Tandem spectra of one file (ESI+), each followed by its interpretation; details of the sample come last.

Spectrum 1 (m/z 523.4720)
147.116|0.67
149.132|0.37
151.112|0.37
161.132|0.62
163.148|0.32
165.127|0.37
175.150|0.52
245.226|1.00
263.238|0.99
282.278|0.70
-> C33H62O4, seen as [M+H]+. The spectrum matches Ricinoleic acid-C15:0, CCCCCCCCCCCCCCC(=O)OC(CC=CCCCCCCCC(=O)O)CCCCCC (MSI level 2). Branching and double-bond position are not determined by this spectrum. RT 7.5 min.
Annotated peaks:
  149.132 C11H17+
  151.112 C10H15O+
  161.132 C12H17+
  163.148 C12H19+
  165.127 C11H17O+
  245.226 C18H29+
  263.238 C18H31O+

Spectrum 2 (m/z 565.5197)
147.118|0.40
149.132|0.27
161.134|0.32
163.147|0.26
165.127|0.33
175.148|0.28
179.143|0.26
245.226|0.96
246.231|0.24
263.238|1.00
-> Composition C36H69O4+; not identified further. Likely class: Fatty Acyls. (p = 0.96). RT 9.1 min.
Annotated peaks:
  147.118 C11H15+
  149.132 C11H17+
  163.147 C12H19+
  165.127 C11H17O+
  175.148 C13H19+
  179.143 C12H19O+
  245.226 C18H29+
  263.238 C18H31O+

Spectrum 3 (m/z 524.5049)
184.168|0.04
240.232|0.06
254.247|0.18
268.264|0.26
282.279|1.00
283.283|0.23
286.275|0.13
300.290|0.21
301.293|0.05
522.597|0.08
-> Composition C33H66NO3+; not identified further. (p = 0.99). RT 7.6 min.
Annotated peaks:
  240.232 C15H30NO+
  254.247 C16H32NO+
  268.264 C17H34NO+
  282.279 C18H36NO+
  286.275 C17H36NO2+
  300.290 C18H38NO2+

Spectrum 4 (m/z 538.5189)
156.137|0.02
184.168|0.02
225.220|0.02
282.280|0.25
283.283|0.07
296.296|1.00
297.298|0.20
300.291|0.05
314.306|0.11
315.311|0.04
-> C34H68NO3+; most likely C34H67NO3 as [M+H]+. No structure assigned. Likely class: Fatty Acyls. (p = 0.93). RT 8.8 min.
Annotated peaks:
  282.280 C18H36NO+
  296.296 C19H38NO+
  300.291 C18H38NO2+
  314.306 C19H40NO2+

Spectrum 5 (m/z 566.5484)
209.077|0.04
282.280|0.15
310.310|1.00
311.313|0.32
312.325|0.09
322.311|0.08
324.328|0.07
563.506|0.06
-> C36H72NO3+; most likely C36H71NO3 as [M+H]+. No structure assigned. (p = 0.96). RT 9.3 min.
Structure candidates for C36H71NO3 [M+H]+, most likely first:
  N-hexadecanoyl-N-(2-hydroxyethyl)octadecanamide, CCCCCCCCCCCCCCCCCC(=O)N(CCO)C(=O)CCCCCCCCCCCCCCC (12%)
  not listed (88%)
Annotated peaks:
  282.280 C18H36NO+
  310.310 C20H40NO+
  312.325 C20H42NO+
  322.311 C21H40NO+

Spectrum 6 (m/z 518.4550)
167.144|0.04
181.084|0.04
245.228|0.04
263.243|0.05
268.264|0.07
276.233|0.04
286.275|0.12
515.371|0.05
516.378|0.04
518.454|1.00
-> C31H61NNaO3+; most likely C31H61NO3 as [M+Na]+. No structure assigned. Likely class: Fatty Acyls. Another ion of the same compound would help confirm this. (p = 0.92). RT 7.6 min.
Annotated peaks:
  167.144 C11H19O+
  181.084 C8H14NaO3+
  268.264 C17H34NO+
  276.233 C18H30NO+
  286.275 C17H36NO2+
  518.454 precursor

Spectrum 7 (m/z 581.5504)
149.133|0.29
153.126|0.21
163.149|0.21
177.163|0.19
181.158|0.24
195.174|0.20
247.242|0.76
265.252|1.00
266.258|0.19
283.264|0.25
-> Composition C37H73O4+; not identified further. (p = 1.00). RT 10.2 min.
Annotated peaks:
  149.133 C11H17+
  163.149 C12H19+
  177.163 C13H21+
  181.158 C12H21O+
  195.174 C13H23O+
  247.242 C18H31+
  265.252 C18H33O+
  283.264 C18H35O2+

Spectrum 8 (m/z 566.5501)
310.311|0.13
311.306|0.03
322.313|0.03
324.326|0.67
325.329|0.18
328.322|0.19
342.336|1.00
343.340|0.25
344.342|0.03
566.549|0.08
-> C36H72NO3+; most likely C36H71NO3 as [M+H]+. No structure assigned. (p = 0.95). RT 8.2 min.
Annotated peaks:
  310.311 C20H40NO+
  324.326 C21H42NO+
  328.322 C20H42NO2+
  342.336 C21H44NO2+
  566.549 precursor

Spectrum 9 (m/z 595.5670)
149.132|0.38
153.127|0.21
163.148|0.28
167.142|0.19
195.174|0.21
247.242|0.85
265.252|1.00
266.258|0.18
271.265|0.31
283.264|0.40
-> Level 2: C38H74O4 | [M+H]+ | C(CCCCCCCCCCCCCC)CC(=O)OC(CCCCCCCCCCCCCCCCCCC)C(=O)O Branching and double-bond position are not determined by this spectrum. RT 11.0 min.
Annotated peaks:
  149.132 C11H17+
  153.127 C10H17O+
  163.148 C12H19+
  167.142 C11H19O+
  195.174 C13H23O+
  247.242 C18H31+
  265.252 C18H33O+
  283.264 C18H35O2+

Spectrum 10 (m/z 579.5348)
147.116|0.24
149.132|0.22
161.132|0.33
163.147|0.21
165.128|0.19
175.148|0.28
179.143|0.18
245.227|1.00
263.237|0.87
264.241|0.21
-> Composition C37H71O4+; not identified further. Likely class: Fatty Acyls. (p = 0.98). RT 9.5 min.
Annotated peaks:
  147.116 C11H15+
  149.132 C11H17+
  161.132 C12H17+
  163.147 C12H19+
  165.128 C11H17O+
  175.148 C13H19+
  179.143 C12H19O+
  245.227 C18H29+
  263.237 C18H31O+

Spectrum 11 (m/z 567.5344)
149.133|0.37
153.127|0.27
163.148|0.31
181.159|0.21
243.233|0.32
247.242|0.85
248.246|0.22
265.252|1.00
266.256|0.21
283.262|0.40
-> Level 2: C36H70O4 | [M+H]+ | CCCCCCCCCCCCCCCCCCCC(OC(=O)CCCCCCCCCCCCCC)C(=O)O The spectrum does not place double bonds or branches. RT 9.6 min.
Annotated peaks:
  149.133 C11H17+
  153.127 C10H17O+
  163.148 C12H19+
  181.159 C12H21O+
  243.233 C15H31O2+
  247.242 C18H31+
  265.252 C18H33O+
  283.262 C18H35O2+

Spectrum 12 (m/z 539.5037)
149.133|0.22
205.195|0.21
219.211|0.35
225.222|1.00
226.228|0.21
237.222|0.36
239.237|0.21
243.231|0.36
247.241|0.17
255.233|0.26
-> Composition C34H67O4+; not identified further. (p = 1.00). RT 8.9 min.
Annotated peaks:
  149.133 C11H17+
  205.195 C15H25+
  219.211 C16H27+
  225.222 C15H29O+
  237.222 C16H29O+
  239.237 C16H31O+
  243.231 C15H31O2+
  247.241 C18H31+

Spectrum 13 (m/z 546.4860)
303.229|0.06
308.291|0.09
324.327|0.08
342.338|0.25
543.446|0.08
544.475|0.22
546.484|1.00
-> Composition C33H65NNaO3+; not identified further. Another ion of the same compound would help confirm this. (p = 0.97). RT 7.7 min.
Annotated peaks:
  303.229 C18H32NaO2+
  308.291 C18H39NNaO+
  324.327 C21H42NO+
  342.338 C21H44NO2+
  546.484 precursor

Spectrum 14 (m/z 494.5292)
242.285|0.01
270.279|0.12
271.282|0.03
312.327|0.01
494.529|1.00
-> C33H68NO+; most likely C33H67NO as [M+H]+. No structure assigned. (p = 0.95). RT 9.6 min.
Structure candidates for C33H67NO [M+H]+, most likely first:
  CCCCCCCCCCCCCCCCNC(=O)CCCCCCCCCCCCCCCC (in silico) (18%)
  not listed (82%)
Annotated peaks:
  242.285 C16H36N+
  270.279 C17H36NO+
  312.327 C20H42NO+
  494.529 precursor

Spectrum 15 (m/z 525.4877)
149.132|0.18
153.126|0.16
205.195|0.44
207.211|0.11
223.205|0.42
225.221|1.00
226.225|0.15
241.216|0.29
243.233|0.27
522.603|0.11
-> Composition C33H65O4+; not identified further. Likely class: Fatty Acyls. (p = 1.00). RT 8.5 min.
Annotated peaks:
  149.132 C11H17+
  205.195 C15H25+
  207.211 C15H27+
  223.205 C15H27O+
  225.221 C15H29O+
  241.216 C15H29O2+
  243.233 C15H31O2+

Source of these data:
Instrument: maXis
Run details: material: synthetic acyl ester mixture with fatty acid C15:0; run type: standard; method: LC-MS/MS, maXis Q-ToF, positive mode
Title: Synthetic mixtures of acyl esters
Accession: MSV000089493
